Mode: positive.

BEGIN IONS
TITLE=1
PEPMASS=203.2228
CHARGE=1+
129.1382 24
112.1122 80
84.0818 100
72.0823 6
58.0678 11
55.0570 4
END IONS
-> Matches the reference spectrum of Spermine. Formula C10H26N4, ion [M+H]+, structure NCCCNCCCCNCCCN. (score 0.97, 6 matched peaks). Elutes at 1.1 min.
Peak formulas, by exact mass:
  129.1382: C7H17N2+ loss of C3H10N2
  84.0818: C5H10N+

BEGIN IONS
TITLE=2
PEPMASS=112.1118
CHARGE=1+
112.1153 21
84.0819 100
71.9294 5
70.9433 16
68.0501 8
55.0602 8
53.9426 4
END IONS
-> The ion is C7H14N+. This ion alone may not settle the call. Elutes at 1.1 min.
Peak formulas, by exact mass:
  84.0819: C5H10N+ loss of C2H4
  68.0501: C4H6N+ loss of C3H8

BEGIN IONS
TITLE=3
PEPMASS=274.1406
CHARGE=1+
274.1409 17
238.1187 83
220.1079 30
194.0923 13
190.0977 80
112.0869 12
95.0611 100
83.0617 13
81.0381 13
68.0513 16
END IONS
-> Likely formula C11H19N3O5 ([M+H]+, ion C11H20N3O5+). Elutes at 1.2 min.
Peak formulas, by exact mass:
  274.1409: precursor
  238.1187: C11H16N3O3+ loss of 2 H2O
  220.1079: C11H14N3O2+ loss of 3 H2O
  194.0923: C9H12N3O2+ loss of C2H8O3
  190.0977: C10H12N3O+ loss of CH8O4
  112.0869: C5H10N3+
  95.0611: C5H7N2+
  83.0617: C4H7N2+
Chance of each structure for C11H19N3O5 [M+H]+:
  O=CC(NCCc1c[nH]cn1)C(O)C(O)C(O)CO (in silico), p=8%
  O=C(CNCCc1cnc[nH]1)C(O)C(O)C(O)CO (in silico), p=5%
  other, p=87%

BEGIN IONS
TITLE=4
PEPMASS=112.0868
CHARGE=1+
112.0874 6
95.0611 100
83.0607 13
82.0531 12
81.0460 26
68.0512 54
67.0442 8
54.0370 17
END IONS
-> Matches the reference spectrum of Histamine. Formula C5H9N3, ion [M+H]+, structure NCCc1c[nH]cn1. Elutes at 1.3 min.
Peak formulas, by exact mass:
  112.0874: precursor
  95.0611: C5H7N2+ loss of NH3
  83.0607: C4H7N2+ loss of CH3N
  81.0460: C4H5N2+ loss of CH5N

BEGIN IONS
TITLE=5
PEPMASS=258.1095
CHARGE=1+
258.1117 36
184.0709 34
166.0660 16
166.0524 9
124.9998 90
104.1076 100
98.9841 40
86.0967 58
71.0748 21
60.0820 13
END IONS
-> [M+H]+, C8H20NO6P, C[N+](C)(C)CCOP(=O)([O-])OCC(O)CO, Glycero-3-phosphocholine [level 2] Ambiguous: LPE O-3:0 (CCCOCC(O)COP(=O)(O)OCCN) fits too. Class: Lipids and lipid-like molecules / Glycerophospholipids. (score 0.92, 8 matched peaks). Elutes at 1.3 min.
Peak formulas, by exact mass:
  258.1117: precursor
  124.9998: C2H6O4P+
  104.1076: C5H14NO+
  98.9841: H4O4P+
  86.0967: C5H12N+
  60.0820: C3H10N+

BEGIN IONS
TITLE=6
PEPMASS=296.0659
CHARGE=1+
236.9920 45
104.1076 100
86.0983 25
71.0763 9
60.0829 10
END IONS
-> Glycero-3-phosphocholine, C[N+](C)(C)CCOP(=O)([O-])OCC(O)CO; C8H20NO6P, [M+K]+. No standard was run. Class: Glycerophospholipids. Elutes at 1.3 min.
Peak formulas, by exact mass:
  236.9920: C5H11KO6P+ loss of C3H9N
  104.1076: C5H14NO+ choline
Chance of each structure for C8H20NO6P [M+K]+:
  Glycero-3-phosphocholine, C[N+](C)(C)CCOP(=O)([O-])OCC(O)CO, p=94%
  other, p=6%

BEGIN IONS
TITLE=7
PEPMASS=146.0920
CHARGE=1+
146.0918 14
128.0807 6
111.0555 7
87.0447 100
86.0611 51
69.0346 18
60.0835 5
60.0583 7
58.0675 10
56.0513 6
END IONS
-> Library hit: 4-guanidinobutanoic acid; C5H11N3O2; [M+H]+; N=C(N)NCCCC(=O)O. Regioisomers cannot be ruled out by MS2. Compound class: Organic acids and derivatives / Carboxylic acids and derivatives. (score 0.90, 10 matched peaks). Elutes at 1.3 min.
Peak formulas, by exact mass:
  146.0918: precursor
  111.0555: C5H7N2O+ loss of H2O + NH3
  87.0447: C4H7O2+ loss of CH5N3
  86.0611: C4H8NO+ loss of CH4N2O
  69.0346: C4H5O+ loss of CH7N3O

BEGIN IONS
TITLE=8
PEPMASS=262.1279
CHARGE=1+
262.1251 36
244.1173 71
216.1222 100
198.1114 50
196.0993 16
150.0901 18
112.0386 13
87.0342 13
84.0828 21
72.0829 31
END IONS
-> The ion is C11H20NO6+. This ion alone may not settle the call. Elutes at 1.4 min.
Peak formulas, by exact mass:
  244.1173: C11H18NO5+ loss of H2O
  216.1222: C10H18NO4+ loss of CH2O2
  112.0386: C5H6NO2+

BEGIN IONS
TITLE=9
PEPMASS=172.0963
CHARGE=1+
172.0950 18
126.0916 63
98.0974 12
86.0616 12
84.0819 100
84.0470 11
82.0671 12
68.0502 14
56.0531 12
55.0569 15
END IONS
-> Likely formula C8H13NO3 ([M+H]+, ion C8H14NO3+). Elutes at 1.4 min.
Peak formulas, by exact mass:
  126.0916: C7H12NO+ loss of CH2O2
  98.0974: C6H12N+ loss of C2H2O3
  84.0819: C5H10N+ loss of C3H4O3
  68.0502: C4H6N+

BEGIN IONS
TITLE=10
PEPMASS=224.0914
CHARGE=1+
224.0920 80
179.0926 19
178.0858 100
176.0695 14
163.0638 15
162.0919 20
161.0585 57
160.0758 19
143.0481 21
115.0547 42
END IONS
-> Likely formula C11H13NO4 ([M+H]+, ion C11H14NO4+). Elutes at 1.4 min.
Peak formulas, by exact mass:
  224.0920: precursor
  178.0858: C10H12NO2+ loss of CH2O2
  162.0919: C10H12NO+ loss of CH2O3
  160.0758: C10H10NO+ loss of CH2O2 + H2O
  115.0547: C9H7+
Chance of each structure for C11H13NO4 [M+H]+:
  CC1(C(=O)O)NCCc2cc(O)c(O)cc21, p=33%
  CC1NC(C(=O)O)Cc2cc(O)c(O)cc21, p=17%
  other, p=50%

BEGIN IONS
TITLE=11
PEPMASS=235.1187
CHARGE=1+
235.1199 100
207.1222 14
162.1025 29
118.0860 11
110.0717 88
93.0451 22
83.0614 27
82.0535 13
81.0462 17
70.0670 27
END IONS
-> [M+H]+, C11H14N4O2, O=C1NC(Cc2cnc[nH]2)C(=O)N2CCCC12, Cyclo(his-pro) [level 2]. Elutes at 1.4 min.
Peak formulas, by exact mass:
  235.1199: precursor
  162.1025: C9H12N3+ loss of C2H3NO2
  110.0717: C5H8N3+
  93.0451: C5H5N2+
  83.0614: C4H7N2+

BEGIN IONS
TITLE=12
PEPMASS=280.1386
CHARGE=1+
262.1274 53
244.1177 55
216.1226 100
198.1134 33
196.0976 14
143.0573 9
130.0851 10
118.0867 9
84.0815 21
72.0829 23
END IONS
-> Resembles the [M+H]+ spectrum of a known compound (CC(C)(C)C(N)C(=O)OCC(=O)C(O)C(O)C(O)CO, m/z 294.1547); the precursor differs by -CH2. 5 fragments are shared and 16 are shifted. That gives C11H21NO7 ([M+H]+). Suggests one CH2 fewer (demethylated form or lower homolog). Treat the relationship as a lead only. Elutes at 1.4 min.
Peak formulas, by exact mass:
  262.1274: C11H20NO6+ loss of H2O
  244.1177: C11H18NO5+ loss of 2 H2O
  216.1226: C10H18NO4+ loss of CH2O2 + H2O
  198.1134: C10H16NO3+ loss of CH6O4
  196.0976: C10H14NO3+ loss of CH8O4
  118.0867: C5H12NO2+
  84.0815: C5H10N+

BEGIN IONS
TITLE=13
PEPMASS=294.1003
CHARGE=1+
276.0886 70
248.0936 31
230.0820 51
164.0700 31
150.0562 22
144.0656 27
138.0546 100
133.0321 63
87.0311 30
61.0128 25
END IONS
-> The ion is C11H20NO6S+. Elutes at 1.4 min.
Peak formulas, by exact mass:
  164.0700: C9H10NO2+
  150.0562: C8H8NO2+
  144.0656: C6H10NO3+
  138.0546: C7H8NO2+
  133.0321: C5H9O2S+

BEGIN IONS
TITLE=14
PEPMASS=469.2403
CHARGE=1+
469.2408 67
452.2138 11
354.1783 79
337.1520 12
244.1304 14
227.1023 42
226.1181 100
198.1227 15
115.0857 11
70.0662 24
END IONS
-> Likely formula C20H32N6O7 ([M+H]+, ion C20H33N6O7+). Class: Polypeptides. Elutes at 1.5 min.
Peak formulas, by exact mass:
  469.2408: precursor
  452.2138: C20H30N5O7+ loss of NH3
  354.1783: C15H24N5O5+
  337.1520: C15H21N4O5+
  244.1304: C10H18N3O4+
  227.1023: C10H15N2O4+
  198.1227: C7H14N6O+•
  70.0662: C4H8N+
Chance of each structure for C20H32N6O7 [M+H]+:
  NC(=O)CCC(NC(=O)C1CCCN1)C(=O)NC(CCC(N)=O)C(=O)N1CCCC1C(=O)O (in silico), p=16%
  other, p=84%

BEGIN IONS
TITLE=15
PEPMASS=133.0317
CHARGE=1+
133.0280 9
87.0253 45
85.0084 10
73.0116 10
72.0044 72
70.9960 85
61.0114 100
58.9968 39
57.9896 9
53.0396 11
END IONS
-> The ion is C5H9O2S+. This ion alone may not settle the call. Elutes at 1.5 min.
Peak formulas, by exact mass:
  73.0116: C3H5S+ loss of C2H4O2
  70.9960: C3H3S+ loss of C2H6O2
  61.0114: C2H5S+ loss of C3H4O2
  53.0396: C4H5+ loss of CH4O2S

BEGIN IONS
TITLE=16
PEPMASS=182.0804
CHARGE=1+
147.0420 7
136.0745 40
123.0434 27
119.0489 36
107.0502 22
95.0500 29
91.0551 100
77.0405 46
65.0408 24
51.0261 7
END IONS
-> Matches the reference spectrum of Tyrosine. Formula C9H11NO3, ion [M+H]+, structure NC(Cc1ccc(O)cc1)C(=O)O. (Organic acids and derivatives / Carboxylic acids and derivatives). Elutes at 1.5 min.
Peak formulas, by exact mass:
  123.0434: C7H7O2+ loss of C2H5NO
  119.0489: C8H7O+ loss of CH5NO2
  107.0502: C7H7O+ hydroxybenzyl
  95.0500: C6H7O+ loss of C3H5NO2
  91.0551: C7H7+ benzyl/tropylium

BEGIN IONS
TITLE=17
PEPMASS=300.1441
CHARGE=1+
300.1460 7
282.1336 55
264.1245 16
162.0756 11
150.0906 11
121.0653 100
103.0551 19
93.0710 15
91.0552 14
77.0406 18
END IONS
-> Likely formula C14H21NO6 ([M+H]+, ion C14H22NO6+). Elutes at 1.5 min.
Peak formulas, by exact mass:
  300.1460: precursor
  282.1336: C14H20NO5+ loss of H2O
  264.1245: C14H18NO4+ loss of 2 H2O
  162.0756: C6H12NO4+
  121.0653: C8H9O+
  103.0551: C8H7+
  93.0710: C7H9+
  91.0552: C7H7+
Chance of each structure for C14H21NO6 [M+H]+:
  Oc1ccc(CCNCC2(O)OCC(O)C(O)C2O)cc1 (in silico), p=6%
  OCC1OC(O)(CNCCc2ccc(O)cc2)C(O)C1O (in silico), p=5%
  other, p=89%

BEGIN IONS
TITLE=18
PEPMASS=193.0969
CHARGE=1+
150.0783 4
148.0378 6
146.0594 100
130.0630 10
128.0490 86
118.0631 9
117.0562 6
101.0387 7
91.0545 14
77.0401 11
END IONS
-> Likely formula C10H12N2O2 ([M+H]+, ion C10H13N2O2+). Elutes at 1.6 min.
Peak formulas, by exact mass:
  146.0594: C9H8NO+ loss of CH5NO
  128.0490: C9H6N+ loss of CH7NO2
  101.0387: C8H5+ loss of C2H8N2O2
  91.0545: C7H7+
Chance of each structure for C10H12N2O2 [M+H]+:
  3-(2-aminoethyl)-3-hydroxy-1H-indol-2-one, NCCC1(O)C(=O)Nc2ccccc21, p=29%
  3-(2-aminoethyl)indole-3,4-diol, NCCC1(O)C=Nc2cccc(O)c21, p=8%
  other, p=63%

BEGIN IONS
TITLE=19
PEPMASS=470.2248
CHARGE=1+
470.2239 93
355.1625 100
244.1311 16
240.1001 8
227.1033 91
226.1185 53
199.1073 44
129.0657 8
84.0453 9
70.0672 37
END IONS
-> The ion is C20H32N5O8+. Elutes at 1.6 min.
Peak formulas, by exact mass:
  470.2239: precursor
  355.1625: C15H23N4O6+
  227.1033: C10H15N2O4+
  226.1185: C10H16N3O3+
  199.1073: C9H15N2O3+
  129.0657: C5H9N2O2+
  84.0453: C4H6NO+

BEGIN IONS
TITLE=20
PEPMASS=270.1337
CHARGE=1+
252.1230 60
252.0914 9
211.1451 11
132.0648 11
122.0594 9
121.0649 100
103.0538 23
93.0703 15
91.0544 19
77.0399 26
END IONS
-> Likely formula C13H19NO5 ([M+H]+, ion C13H20NO5+). Elutes at 1.6 min.
Peak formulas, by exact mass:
  252.1230: C13H18NO4+ loss of H2O
  132.0648: C5H10NO3+
  122.0594: C7H8NO+
  121.0649: C8H9O+
  103.0538: C8H7+
  93.0703: C7H9+
  91.0544: C7H7+
  77.0399: C6H5+

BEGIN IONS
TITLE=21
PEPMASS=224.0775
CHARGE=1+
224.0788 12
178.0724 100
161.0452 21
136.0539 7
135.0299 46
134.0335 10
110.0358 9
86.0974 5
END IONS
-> Likely formula C8H9N5O3 ([M+H]+, ion C8H10N5O3+). Class: Carboxylic acids and derivatives. Elutes at 1.6 min.
Peak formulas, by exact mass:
  224.0788: precursor
  178.0724: C7H8N5O+ loss of CH2O2
  161.0452: C7H5N4O+ loss of CH5NO2
  135.0299: C5H3N4O+ loss of C3H7NO2
  110.0358: C4H4N3O+
Chance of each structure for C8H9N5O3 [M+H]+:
  2-[(6-oxo-1,7-dihydropurin-2-yl)amino]propanoic acid, CC(Nc1nc2nc[nH]c2c(=O)[nH]1)C(=O)O, p=34%
  CC1(O)Nc2nc3nc[nH]c3c(=O)n2C1O, p=4%
  other, p=62%

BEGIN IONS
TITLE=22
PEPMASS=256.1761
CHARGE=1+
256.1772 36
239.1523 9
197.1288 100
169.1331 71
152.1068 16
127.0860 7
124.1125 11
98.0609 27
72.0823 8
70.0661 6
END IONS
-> Likely formula C11H21N5O2 ([M+H]+, ion C11H22N5O2+). Class: Carboxylic acids and derivatives. Elutes at 1.6 min.
Peak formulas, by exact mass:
  256.1772: precursor
  239.1523: C11H19N4O2+ loss of NH3
  197.1288: C10H17N2O2+ loss of CH5N3
  169.1331: C9H17N2O+ loss of C2H5N3O
  152.1068: C9H14NO+
  127.0860: C6H11N2O+
  124.1125: C8H14N+
  98.0609: C5H8NO+
  70.0661: C4H8N+
Chance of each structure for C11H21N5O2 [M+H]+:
  CC(C)C1NC(=O)C(CCCNC(=N)N)NC1=O (in silico), p=20%
  other, p=80%

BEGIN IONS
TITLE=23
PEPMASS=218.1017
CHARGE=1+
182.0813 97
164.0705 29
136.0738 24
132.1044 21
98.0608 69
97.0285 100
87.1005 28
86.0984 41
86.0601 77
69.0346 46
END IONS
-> Ion formula probably C9H16NO5+. Elutes at 1.7 min.
Peak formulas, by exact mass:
  182.0813: C9H12NO3+ loss of 2 H2O
  164.0705: C9H10NO2+ loss of 3 H2O
  98.0608: C5H8NO+
  97.0285: C5H5O2+
  86.0601: C4H8NO+
  69.0346: C4H5O+
Chance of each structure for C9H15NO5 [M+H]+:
  O=C1CCCN1CC1OC(O)C(O)C1O (in silico), p=11%
  other, p=89%

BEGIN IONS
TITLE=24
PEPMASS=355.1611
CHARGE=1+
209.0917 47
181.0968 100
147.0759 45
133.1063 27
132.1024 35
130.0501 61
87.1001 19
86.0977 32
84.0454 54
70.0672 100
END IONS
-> Likely formula C15H22N4O6 ([M+H]+, ion C15H23N4O6+). Elutes at 1.7 min.
Peak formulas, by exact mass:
  209.0917: C10H13N2O3+
  181.0968: C9H13N2O2+
  147.0759: C5H11N2O3+
  132.1024: C6H14NO2+
  130.0501: C5H8NO3+
  86.0977: C5H12N+
  84.0454: C4H6NO+
Chance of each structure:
  Glu-Pro-Gln, NC(=O)CCC(NC(=O)C1CCCN1C(=O)C(N)CCC(=O)O)C(=O)O as [M+H-H2O]+, p=19%
  NC(=O)CCC(NC(=O)C1CCCN1C(=O)C1CCC(=O)N1)C(=O)O as [M+H]+ (in silico), p=15%
  other, p=66%

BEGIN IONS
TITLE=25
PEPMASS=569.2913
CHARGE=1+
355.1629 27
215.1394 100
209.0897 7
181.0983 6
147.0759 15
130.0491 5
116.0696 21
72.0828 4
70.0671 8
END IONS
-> Likely formula C25H40N6O9 ([M+H]+, ion C25H41N6O9+). Elutes at 1.7 min.
Peak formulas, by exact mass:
  355.1629: C15H23N4O6+
  215.1394: C10H19N2O3+
  181.0983: C9H13N2O2+
  147.0759: C5H11N2O3+

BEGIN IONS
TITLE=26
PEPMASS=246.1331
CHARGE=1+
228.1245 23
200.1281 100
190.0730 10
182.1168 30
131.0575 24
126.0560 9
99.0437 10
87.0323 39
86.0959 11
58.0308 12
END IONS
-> The ion is C11H20NO5+. Class: Carboxylic acids and derivatives. Elutes at 1.7 min.
Peak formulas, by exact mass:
  228.1245: C11H18NO4+ loss of H2O
  200.1281: C10H18NO3+ loss of CH2O2
  182.1168: C10H16NO2+ loss of CH2O2 + H2O
  126.0560: C6H8NO2+
  99.0437: C5H7O2+
  86.0959: C5H12N+

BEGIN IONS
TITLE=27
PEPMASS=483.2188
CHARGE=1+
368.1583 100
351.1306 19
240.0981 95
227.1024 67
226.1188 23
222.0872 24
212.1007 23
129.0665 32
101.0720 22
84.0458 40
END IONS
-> Likely formula C20H30N6O8 ([M+H]+, ion C20H31N6O8+). Elutes at 1.7 min.
Peak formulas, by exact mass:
  368.1583: C15H22N5O6+
  351.1306: C15H19N4O6+
  240.0981: C10H14N3O4+
  227.1024: C10H15N2O4+
  226.1188: C10H16N3O3+
  222.0872: C10H12N3O3+
  129.0665: C5H9N2O2+
  101.0720: C4H9N2O+
  84.0458: C4H6NO+
Chance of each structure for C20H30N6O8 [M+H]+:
  NC(=O)CCC(NC(=O)C1CCC(=O)N1)C(=O)NC(CCC(N)=O)C(=O)N1CCCC1C(=O)O (in silico), p=20%
  other, p=80%

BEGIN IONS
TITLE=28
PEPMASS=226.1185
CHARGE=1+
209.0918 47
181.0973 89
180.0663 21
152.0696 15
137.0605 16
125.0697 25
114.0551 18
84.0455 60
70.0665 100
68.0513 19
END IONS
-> Ion formula probably C10H16N3O3+. Possibly formed in the source. Possibly an in-source product of scan 27. Elutes at 1.7 min.
Peak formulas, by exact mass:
  209.0918: C10H13N2O3+ loss of NH3
  181.0973: C9H13N2O2+ loss of CH3NO
  180.0663: C9H10NO3+ loss of CH6N2
  137.0605: C8H9O2+ loss of C2H7N3O
  114.0551: C5H8NO2+
  84.0455: C4H6NO+
  70.0665: C4H8N+

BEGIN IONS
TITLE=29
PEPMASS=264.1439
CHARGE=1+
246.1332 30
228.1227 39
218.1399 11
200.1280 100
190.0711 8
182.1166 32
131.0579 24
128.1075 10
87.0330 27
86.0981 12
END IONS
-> The ion is C11H22NO6+. Elutes at 1.7 min.
Peak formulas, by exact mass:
  246.1332: C11H20NO5+ loss of H2O
  228.1227: C11H18NO4+ loss of 2 H2O
  218.1399: C10H20NO4+ loss of CH2O2
  200.1280: C10H18NO3+ loss of CH2O2 + H2O
  190.0711: C7H12NO5+ loss of C4H10O
  128.1075: C7H14NO+

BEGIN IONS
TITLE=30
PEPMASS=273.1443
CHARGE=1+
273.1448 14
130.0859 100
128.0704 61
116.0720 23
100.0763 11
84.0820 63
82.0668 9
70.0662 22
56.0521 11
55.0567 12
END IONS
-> Likely formula C12H20N2O5 ([M+H]+, ion C12H21N2O5+). Class: Carboxylic acids and derivatives. Elutes at 1.7 min.
Peak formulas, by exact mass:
  273.1448: precursor
  130.0859: C6H12NO2+
  128.0704: C6H10NO2+
  116.0720: C5H10NO2+
  100.0763: C5H10NO+
  84.0820: C5H10N+
  70.0662: C4H8N+

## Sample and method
Source given for the study: vinegar
Instrument: Agilent 5977B,  TripleTOF5600
Material: commercial vinegar
Title: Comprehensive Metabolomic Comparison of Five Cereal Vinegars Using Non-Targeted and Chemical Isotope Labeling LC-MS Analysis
